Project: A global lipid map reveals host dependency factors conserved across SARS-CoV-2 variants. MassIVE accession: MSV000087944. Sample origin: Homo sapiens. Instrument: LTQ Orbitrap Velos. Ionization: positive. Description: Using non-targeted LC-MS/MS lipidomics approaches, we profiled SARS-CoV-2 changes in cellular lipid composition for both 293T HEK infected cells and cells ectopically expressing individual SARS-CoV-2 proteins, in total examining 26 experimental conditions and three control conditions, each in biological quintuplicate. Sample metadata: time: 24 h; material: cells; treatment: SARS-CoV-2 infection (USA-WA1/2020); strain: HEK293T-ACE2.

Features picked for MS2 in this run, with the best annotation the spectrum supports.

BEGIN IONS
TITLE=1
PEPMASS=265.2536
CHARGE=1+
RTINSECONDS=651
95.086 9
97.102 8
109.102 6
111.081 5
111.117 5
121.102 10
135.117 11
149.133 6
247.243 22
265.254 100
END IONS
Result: Composition C18H33O+; not identified further. Class: Fatty Acyls.
Annotated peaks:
95.086: C7H11+
97.102: C7H13+
109.102: C8H13+
111.081: C7H11O+
111.117: C8H15+
121.102: C9H13+
135.117: C10H15+
149.133: C11H17+
247.243: C18H31+ (loss of H2O)
265.254: precursor

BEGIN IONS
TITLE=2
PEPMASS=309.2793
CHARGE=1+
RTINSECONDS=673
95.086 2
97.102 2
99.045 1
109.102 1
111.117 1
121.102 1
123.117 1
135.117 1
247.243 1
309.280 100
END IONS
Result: Composition C20H37O2+; not identified further.
Annotated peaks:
95.086: C7H11+
97.102: C7H13+
99.045: C5H7O2+
109.102: C8H13+
111.117: C8H15+
121.102: C9H13+
123.117: C9H15+
135.117: C10H15+
247.243: C18H31+ (loss of C2H6O2)
309.280: precursor

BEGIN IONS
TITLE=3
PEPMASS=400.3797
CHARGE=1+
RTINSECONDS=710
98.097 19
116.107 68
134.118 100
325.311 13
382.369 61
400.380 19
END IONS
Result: Ion C24H50NO3+, likely [M+H]+ of C24H49NO3; structure open.
Annotated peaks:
98.097: C6H12N+
116.107: C6H14NO+
134.118: C6H16NO2+
325.311: C21H41O2+ (loss of C3H9NO)
382.369: C24H48NO2+ (loss of H2O)
400.380: precursor
Chance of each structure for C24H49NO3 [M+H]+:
N,N-bis(2-hydroxypropyl)octadecanamide, CCCCCCCCCCCCCCCCCC(=O)N(CC(C)O)CC(C)O 0.23
other 0.77

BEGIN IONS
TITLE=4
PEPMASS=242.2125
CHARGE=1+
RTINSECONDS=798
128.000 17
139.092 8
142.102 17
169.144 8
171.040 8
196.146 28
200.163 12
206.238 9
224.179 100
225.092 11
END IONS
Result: Composition C14H28NO2+; not identified further.

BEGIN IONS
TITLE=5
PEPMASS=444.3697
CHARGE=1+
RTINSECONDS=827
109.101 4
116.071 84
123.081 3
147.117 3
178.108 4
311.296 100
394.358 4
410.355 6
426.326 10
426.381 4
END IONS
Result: Ion C25H50NO5+, likely [M+H]+ of C25H49NO5; structure open.
Annotated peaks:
116.071: C5H10NO2+
178.108: C7H16NO4+
311.296: C20H39O2+

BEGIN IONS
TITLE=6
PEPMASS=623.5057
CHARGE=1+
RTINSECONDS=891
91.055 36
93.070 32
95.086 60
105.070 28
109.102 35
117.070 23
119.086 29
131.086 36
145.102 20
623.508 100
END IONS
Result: Ion C41H67O4+, likely [M+H-H2O]+ of C41H68O5; structure open. Class: Glycerolipids.
Annotated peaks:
91.055: C7H7+
93.070: C7H9+
95.086: C7H11+
105.070: C8H9+
109.102: C8H13+
117.070: C9H9+
119.086: C9H11+
131.086: C10H11+
145.102: C11H13+
623.508: precursor

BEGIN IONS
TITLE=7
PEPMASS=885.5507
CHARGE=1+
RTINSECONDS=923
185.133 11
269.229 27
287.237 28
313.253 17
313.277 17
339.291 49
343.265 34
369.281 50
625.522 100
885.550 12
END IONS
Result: Ion C47H82O13P+, likely [M+H]+ of C47H81O13P; structure open. Class: Glycerophospholipids.
Annotated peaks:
185.133: C14H17+
287.237: C20H31O+
313.253: C22H33O+
339.291: C21H39O3+
343.265: C23H35O2+
369.281: C25H37O2+
625.522: C41H69O4+
885.550: precursor

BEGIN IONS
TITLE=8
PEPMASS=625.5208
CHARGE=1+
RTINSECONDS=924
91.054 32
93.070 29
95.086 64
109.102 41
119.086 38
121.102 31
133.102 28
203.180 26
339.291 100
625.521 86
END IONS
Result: Composition C41H69O4+; not identified further. Class: Glycerolipids.
Annotated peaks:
91.054: C7H7+
93.070: C7H9+
95.086: C7H11+
109.102: C8H13+
119.086: C9H11+
121.102: C9H13+
133.102: C10H13+
203.180: C15H23+
339.291: C21H39O3+
625.521: precursor

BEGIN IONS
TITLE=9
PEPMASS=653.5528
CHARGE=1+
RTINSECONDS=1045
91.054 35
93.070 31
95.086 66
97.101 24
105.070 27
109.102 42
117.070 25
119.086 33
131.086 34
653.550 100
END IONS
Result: Composition C43H73O4+; not identified further. Class: Glycerolipids.
Annotated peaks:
91.054: C7H7+
93.070: C7H9+
95.086: C7H11+
97.101: C7H13+
105.070: C8H9+
109.102: C8H13+
117.070: C9H9+
119.086: C9H11+
131.086: C10H11+
653.550: precursor

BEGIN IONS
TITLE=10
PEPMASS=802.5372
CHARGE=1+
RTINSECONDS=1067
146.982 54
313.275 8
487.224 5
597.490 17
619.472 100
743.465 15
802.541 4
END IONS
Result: Ion C44H78NNaO8P+, likely [M+Na]+ of C44H78NO8P; structure open. Class: Glycerophospholipids.
Annotated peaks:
146.982: C2H5NaO4P+
313.275: C19H37O3+
487.224: C25H37NaO6P+
743.465: C41H69NaO8P+ (loss of C3H9N)
802.541: precursor

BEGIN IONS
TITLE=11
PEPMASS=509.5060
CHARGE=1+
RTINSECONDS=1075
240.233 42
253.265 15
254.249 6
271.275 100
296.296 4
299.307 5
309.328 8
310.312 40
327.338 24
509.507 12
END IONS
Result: Ion C32H65N2O2+, likely [M+H]+ of C32H64N2O2; structure open. Class: Fatty Acyls.
Annotated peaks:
240.233: C15H30NO+
253.265: C16H33N2+
254.249: C16H32NO+
271.275: C16H35N2O+
296.296: C19H38NO+
299.307: C18H39N2O+
309.328: C20H41N2+
310.312: C20H40NO+
327.338: C20H43N2O+
509.507: precursor

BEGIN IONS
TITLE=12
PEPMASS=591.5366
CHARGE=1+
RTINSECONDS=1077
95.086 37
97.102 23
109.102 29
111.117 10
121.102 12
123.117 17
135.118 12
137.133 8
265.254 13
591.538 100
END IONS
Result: Composition C38H71O4+; not identified further. Class: Glycerolipids.
Annotated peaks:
95.086: C7H11+
97.102: C7H13+
109.102: C8H13+
111.117: C8H15+
121.102: C9H13+
123.117: C9H15+
135.118: C10H15+
137.133: C10H17+
265.254: C18H33O+
591.538: precursor

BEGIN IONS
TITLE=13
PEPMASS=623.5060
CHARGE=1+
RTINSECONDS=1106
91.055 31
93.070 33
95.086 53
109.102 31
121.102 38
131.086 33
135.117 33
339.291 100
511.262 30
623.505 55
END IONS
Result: Composition C41H67O4+; not identified further. Class: Glycerolipids.
Annotated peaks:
91.055: C7H7+
93.070: C7H9+
95.086: C7H11+
109.102: C8H13+
121.102: C9H13+
131.086: C10H11+
135.117: C10H15+
339.291: C21H39O3+
623.505: precursor

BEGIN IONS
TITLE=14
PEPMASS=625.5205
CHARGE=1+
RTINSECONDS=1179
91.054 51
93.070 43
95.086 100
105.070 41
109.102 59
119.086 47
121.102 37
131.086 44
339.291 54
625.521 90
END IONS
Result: Composition C41H69O4+; not identified further. Class: Glycerolipids.
Annotated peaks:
91.054: C7H7+
93.070: C7H9+
95.086: C7H11+
105.070: C8H9+
109.102: C8H13+
119.086: C9H11+
121.102: C9H13+
131.086: C10H11+
339.291: C21H39O3+
625.521: precursor

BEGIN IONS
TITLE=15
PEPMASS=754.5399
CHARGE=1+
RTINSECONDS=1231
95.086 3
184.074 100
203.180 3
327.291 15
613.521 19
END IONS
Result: Composition C42H77NO8P+; not identified further. Class: Glycerophospholipids.
Annotated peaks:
184.074: C5H15NO4P+
327.291: C20H39O3+
613.521: C40H69O4+

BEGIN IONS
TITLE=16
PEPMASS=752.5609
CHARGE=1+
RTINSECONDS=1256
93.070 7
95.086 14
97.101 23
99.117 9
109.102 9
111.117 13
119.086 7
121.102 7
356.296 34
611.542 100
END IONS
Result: Lipid PE O-38:5 (C43H78NO7P, [M+H]+); chains and positions are not fixed.
Annotated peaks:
93.070: C7H9+
95.086: C7H11+
97.101: C7H13+
99.117: C7H15+
109.102: C8H13+
111.117: C8H15+
119.086: C9H11+
121.102: C9H13+
356.296: C24H38NO+
611.542: C41H71O3+

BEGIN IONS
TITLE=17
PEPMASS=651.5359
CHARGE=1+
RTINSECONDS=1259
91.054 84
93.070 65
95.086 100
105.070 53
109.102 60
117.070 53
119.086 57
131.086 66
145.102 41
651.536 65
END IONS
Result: Composition C43H71O4+; not identified further. Class: Glycerolipids.
Annotated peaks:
91.054: C7H7+
93.070: C7H9+
95.086: C7H11+
105.070: C8H9+
109.102: C8H13+
117.070: C9H9+
119.086: C9H11+
131.086: C10H11+
145.102: C11H13+
651.536: precursor

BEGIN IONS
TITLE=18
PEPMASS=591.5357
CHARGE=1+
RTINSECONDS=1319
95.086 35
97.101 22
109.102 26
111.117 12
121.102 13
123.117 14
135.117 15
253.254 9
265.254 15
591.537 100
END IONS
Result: Composition C38H71O4+; not identified further. Class: Glycerolipids.
Annotated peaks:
95.086: C7H11+
97.101: C7H13+
109.102: C8H13+
111.117: C8H15+
121.102: C9H13+
123.117: C9H15+
135.117: C10H15+
253.254: C17H33O+
265.254: C18H33O+
591.537: precursor

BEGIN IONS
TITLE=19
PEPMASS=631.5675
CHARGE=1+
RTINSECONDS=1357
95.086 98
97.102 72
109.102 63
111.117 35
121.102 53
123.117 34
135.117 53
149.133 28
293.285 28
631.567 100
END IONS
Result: Ion formula probably C41H75O4+.
Annotated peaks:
95.086: C7H11+
97.102: C7H13+
109.102: C8H13+
111.117: C8H15+
121.102: C9H13+
123.117: C9H15+
135.117: C10H15+
149.133: C11H17+
293.285: C20H37O+
631.567: precursor

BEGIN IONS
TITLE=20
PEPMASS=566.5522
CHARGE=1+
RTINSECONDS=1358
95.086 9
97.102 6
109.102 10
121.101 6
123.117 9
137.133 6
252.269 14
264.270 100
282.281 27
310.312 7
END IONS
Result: ceramide; Cer 18:1;O2/18:0; C36H71NO3; [M+H]+.
Annotated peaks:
95.086: C7H11+
97.102: C7H13+
109.102: C8H13+
121.101: C9H13+
123.117: C9H15+
137.133: C10H17+
252.269: C17H34N+
264.270: C18H34N+
282.281: C18H36NO+
310.312: C20H40NO+
